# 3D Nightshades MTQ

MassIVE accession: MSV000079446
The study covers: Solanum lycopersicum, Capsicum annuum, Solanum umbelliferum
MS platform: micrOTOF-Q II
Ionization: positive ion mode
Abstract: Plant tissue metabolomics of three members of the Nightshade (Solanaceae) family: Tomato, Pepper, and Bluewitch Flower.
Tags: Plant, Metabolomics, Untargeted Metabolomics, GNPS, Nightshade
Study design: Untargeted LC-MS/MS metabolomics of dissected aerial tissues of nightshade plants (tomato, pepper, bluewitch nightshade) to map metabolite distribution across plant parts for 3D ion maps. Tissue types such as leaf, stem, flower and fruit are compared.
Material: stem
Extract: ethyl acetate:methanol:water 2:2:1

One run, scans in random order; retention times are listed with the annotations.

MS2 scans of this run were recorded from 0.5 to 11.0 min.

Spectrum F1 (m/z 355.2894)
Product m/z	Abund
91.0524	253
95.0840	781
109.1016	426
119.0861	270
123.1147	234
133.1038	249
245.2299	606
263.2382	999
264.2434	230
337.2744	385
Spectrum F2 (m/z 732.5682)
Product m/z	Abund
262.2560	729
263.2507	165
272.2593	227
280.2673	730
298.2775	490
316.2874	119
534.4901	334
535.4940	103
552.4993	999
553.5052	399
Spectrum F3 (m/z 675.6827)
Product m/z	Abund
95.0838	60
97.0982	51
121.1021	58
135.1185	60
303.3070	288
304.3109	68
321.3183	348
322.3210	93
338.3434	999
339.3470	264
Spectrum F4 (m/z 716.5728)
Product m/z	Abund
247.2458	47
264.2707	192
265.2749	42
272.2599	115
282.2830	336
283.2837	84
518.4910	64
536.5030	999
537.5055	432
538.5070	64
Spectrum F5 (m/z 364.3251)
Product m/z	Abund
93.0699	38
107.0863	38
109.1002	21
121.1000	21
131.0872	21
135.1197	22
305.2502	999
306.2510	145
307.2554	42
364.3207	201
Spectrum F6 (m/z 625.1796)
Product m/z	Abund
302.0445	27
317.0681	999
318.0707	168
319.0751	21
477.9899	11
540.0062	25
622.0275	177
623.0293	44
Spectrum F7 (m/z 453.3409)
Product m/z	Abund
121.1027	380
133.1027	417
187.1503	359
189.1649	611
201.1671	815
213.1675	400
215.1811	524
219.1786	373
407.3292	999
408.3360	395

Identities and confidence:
F1 (355.2894): Ion C21H39O4+, likely [M+H]+ of C21H38O4; structure open. Likely class: Fatty Acyls. Observed at 6.4 min.
Peaks: m/z 91.0524 C7H7+ | m/z 95.0840 C7H11+ | m/z 109.1016 C8H13+ | m/z 119.0861 C9H11+ | m/z 263.2382 C18H31O+ (C3H8O3 lost) | m/z 337.2744 C21H37O3+ (H2O lost)
F2 (732.5682): Ion C40H78NO10+, likely [M+H]+ of C40H77NO10; structure open. Likely class: Sphingolipids. Observed at 7.9 min.
Peaks: m/z 262.2560 C18H32N+ | m/z 272.2593 C16H34NO2+ | m/z 298.2775 C18H36NO2+ | m/z 316.2874 C18H38NO3+ | m/z 534.4901 C34H64NO3+ | m/z 552.4993 C34H66NO4+
F3 (675.6827): The ion is C44H87N2O2+. Likely class: Fatty Acyls. Observed at 8.0 min.
Peaks: m/z 95.0838 C7H11+ | m/z 121.1021 C9H13+ | m/z 135.1185 C10H15+ | m/z 303.3070 C22H39+ | m/z 321.3183 C22H41O+ | m/z 338.3434 C22H44NO+
F4 (716.5728): Ion C40H78NO9+, likely [M+H]+ of C40H77NO9; structure open. Likely class: Sphingolipids. Observed at 8.3 min.
Peaks: m/z 264.2707 C18H34N+ | m/z 272.2599 C16H34NO2+ | m/z 518.4910 C34H64NO2+ | m/z 536.5030 C34H66NO3+
F5 (364.3251): Ion C23H42NO2+, likely [M]+ of C23H42NO2; structure open. Likely class: Organonitrogen compounds. Observed at 5.4 min.
Peaks: m/z 305.2502 C20H33O2+ (C3H9N lost) | m/z 364.3207 precursor
F6 (625.1796): The ion is C28H33O16+. Likely class: Flavonoids. Observed at 2.5 min.
F7 (453.3409): The ion is C30H45O3+. Likely class: Prenol lipids. Observed at 4.5 min.
Peaks: m/z 121.1027 C9H13+ | m/z 133.1027 C10H13+ | m/z 187.1503 C14H19+ | m/z 189.1649 C14H21+ | m/z 215.1811 C16H23+ | m/z 407.3292 C29H43O+ (CH2O2 lost)
